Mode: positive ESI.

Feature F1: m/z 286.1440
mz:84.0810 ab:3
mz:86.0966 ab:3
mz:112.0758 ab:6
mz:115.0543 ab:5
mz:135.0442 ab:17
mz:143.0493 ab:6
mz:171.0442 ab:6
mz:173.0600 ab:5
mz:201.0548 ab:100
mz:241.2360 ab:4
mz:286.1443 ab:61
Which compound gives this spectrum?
Neutral formula C17H19NO3 ([M+H]+); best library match Piperine, SMILES O=C(C=CC=Cc1ccc2c(c1)OCO2)N1CCCCC1. A positional isomer or stereoisomer could give the same spectrum. Compound class: Alkaloids and derivatives. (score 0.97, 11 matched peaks). RT = 9.5 min

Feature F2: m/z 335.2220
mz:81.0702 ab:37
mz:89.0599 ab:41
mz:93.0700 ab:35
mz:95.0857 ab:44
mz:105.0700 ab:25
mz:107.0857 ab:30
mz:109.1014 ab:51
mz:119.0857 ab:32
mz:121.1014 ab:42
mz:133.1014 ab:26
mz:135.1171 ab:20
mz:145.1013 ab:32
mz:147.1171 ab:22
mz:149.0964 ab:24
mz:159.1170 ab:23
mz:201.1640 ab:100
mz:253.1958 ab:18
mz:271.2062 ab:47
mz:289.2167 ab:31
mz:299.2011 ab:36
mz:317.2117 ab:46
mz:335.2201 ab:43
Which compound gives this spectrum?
Main product ions: 271.2062 C19H27O+, 201.1640 C15H21+, 109.1014 C8H13+. Likely formula C20H30O4 ([M+H]+, ion C20H31O4+). (p = 0.90). RT = 9.5 min.
Possible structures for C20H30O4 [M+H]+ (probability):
CC(C)C1(O)C=C2C(=O)CC3C(C)(C(=O)O)CCCC3(C)C2CC1 (0.08)
CC1(C(=O)O)CCCC2(C)C3CC4OC(C)(C)C4(O)C=C3CCC12 (0.04)
other (0.88)

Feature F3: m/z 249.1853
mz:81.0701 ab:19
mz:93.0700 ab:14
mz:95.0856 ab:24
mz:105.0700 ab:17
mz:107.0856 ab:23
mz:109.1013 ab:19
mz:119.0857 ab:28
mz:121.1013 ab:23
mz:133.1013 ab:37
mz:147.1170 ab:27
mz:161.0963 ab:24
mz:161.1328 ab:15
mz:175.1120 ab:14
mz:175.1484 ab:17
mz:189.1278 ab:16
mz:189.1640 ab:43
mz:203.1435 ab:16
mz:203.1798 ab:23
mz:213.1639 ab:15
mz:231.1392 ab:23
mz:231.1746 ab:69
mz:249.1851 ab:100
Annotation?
The ion is C16H25O2+. (p = 1.00). RT = 9.6 min

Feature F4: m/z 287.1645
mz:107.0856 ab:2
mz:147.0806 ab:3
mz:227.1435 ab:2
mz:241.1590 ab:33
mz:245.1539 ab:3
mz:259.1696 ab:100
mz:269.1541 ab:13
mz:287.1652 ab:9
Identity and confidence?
The ion is C18H23O3+. (p = 0.99). RT = 9.7 min

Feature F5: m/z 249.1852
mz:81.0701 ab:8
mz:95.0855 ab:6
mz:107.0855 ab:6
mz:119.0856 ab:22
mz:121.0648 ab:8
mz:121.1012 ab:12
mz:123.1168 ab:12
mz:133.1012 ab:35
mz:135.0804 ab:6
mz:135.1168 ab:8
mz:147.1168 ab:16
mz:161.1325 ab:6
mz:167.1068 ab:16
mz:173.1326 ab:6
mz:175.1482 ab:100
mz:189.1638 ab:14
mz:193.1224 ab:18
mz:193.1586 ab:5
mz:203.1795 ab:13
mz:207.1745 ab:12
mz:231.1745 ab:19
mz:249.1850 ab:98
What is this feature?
The ion is C16H25O2+. (p = 1.00). RT = 9.7 min

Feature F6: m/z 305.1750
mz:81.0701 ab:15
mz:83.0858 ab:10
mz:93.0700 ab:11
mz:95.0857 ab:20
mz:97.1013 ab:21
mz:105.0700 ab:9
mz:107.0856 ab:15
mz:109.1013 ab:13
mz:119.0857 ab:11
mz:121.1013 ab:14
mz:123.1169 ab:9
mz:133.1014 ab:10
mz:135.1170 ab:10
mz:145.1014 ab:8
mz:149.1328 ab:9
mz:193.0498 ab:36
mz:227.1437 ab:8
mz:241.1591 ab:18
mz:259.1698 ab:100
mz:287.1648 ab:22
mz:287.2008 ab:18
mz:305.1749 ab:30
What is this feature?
The ion is C18H25O4+. (p = 0.98). RT = 9.7 min

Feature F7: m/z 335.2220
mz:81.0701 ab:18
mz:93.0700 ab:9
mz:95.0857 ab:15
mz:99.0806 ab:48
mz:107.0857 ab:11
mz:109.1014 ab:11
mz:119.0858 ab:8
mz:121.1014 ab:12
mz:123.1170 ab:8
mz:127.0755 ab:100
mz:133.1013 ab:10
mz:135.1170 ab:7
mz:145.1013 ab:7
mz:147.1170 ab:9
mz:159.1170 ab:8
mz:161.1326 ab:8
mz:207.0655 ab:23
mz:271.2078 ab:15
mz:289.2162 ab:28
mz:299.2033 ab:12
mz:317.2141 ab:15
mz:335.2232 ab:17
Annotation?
The ion is C20H31O4+. (p = 1.00). RT = 9.7 min

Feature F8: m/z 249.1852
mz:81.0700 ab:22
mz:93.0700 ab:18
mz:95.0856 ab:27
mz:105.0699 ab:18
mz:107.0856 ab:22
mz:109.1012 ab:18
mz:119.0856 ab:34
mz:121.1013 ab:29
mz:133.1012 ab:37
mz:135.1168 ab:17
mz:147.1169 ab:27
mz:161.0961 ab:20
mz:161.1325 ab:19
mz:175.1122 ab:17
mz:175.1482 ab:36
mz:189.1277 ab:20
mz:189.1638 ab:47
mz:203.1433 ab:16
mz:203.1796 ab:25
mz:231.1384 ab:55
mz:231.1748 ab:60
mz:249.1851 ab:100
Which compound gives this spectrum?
The ion is C16H25O2+. (p = 1.00). RT = 9.8 min

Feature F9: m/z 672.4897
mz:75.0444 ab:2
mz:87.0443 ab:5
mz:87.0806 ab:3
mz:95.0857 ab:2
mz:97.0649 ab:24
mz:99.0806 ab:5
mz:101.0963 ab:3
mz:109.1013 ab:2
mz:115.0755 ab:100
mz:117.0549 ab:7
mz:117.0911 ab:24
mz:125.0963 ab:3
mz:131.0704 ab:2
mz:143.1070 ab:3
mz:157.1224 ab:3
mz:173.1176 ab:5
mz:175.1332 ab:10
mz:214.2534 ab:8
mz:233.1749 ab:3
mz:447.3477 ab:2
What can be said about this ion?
Fragment formulas: 115.0755 C6H11O2+, 97.0649 C6H9O+. Likely formula C33H66O12 ([M+NH4]+, ion C33H70NO12+). (p = 0.94). RT = 9.8 min.
Possible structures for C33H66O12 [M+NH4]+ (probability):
CC(O)COC(C)COC(C)COC(C)COC(C)COC(C)COC(C)COC(C)COC(C)COC(C)COCC1CO1 (in silico) (0.10)
other (0.90)

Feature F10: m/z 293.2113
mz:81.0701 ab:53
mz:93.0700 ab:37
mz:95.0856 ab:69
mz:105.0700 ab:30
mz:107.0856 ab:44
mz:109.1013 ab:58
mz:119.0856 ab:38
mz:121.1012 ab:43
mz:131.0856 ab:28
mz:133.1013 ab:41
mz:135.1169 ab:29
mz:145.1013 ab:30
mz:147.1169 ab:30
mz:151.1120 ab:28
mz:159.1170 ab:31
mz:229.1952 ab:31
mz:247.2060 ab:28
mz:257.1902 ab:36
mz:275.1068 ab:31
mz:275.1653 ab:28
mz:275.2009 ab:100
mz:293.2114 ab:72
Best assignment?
Peaks explained: 275.2009 C18H27O2+, 109.1013 C8H13+, 95.0856 C7H11+. The ion is C18H29O3+. Class: Fatty Acyls. (p = 1.00). RT = 9.8 min

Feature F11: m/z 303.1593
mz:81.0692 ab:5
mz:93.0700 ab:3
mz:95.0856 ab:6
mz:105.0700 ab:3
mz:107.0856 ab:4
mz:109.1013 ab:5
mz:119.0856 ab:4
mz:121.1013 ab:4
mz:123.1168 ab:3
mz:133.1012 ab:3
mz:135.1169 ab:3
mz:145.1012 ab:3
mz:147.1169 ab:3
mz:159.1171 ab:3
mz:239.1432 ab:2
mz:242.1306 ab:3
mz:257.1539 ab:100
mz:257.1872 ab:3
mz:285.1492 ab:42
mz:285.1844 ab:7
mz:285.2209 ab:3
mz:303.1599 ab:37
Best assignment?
Fragment formulas: 285.1492 C18H21O3+, 257.1539 C17H21O2+, 95.0856 C7H11+. The ion is C18H23O4+. (p = 0.98). RT = 9.9 min

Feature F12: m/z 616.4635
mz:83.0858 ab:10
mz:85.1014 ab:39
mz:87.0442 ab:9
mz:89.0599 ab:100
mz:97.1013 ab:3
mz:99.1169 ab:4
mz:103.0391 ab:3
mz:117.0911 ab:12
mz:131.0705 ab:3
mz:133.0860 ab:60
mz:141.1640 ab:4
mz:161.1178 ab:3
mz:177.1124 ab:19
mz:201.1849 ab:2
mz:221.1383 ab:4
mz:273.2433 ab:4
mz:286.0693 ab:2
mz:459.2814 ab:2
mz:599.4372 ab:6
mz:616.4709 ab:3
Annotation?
Level 3: related to the [M+NH4]+ ion of Polidocanol, CCCCCCCCCCCCOCCOCCOCCOCCOCCOCCOCCOCCOCCO, with +O (+15.9949 Da). Ion C30H66NO11+, neutral C30H62O11. Likely change: an extra oxygen (hydroxylated or oxidized form). The formula is firmer than the structure. RT = 10.0 min

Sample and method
Source given for the study: environmental samples
Mass spectrometer: Q Exactive
Material: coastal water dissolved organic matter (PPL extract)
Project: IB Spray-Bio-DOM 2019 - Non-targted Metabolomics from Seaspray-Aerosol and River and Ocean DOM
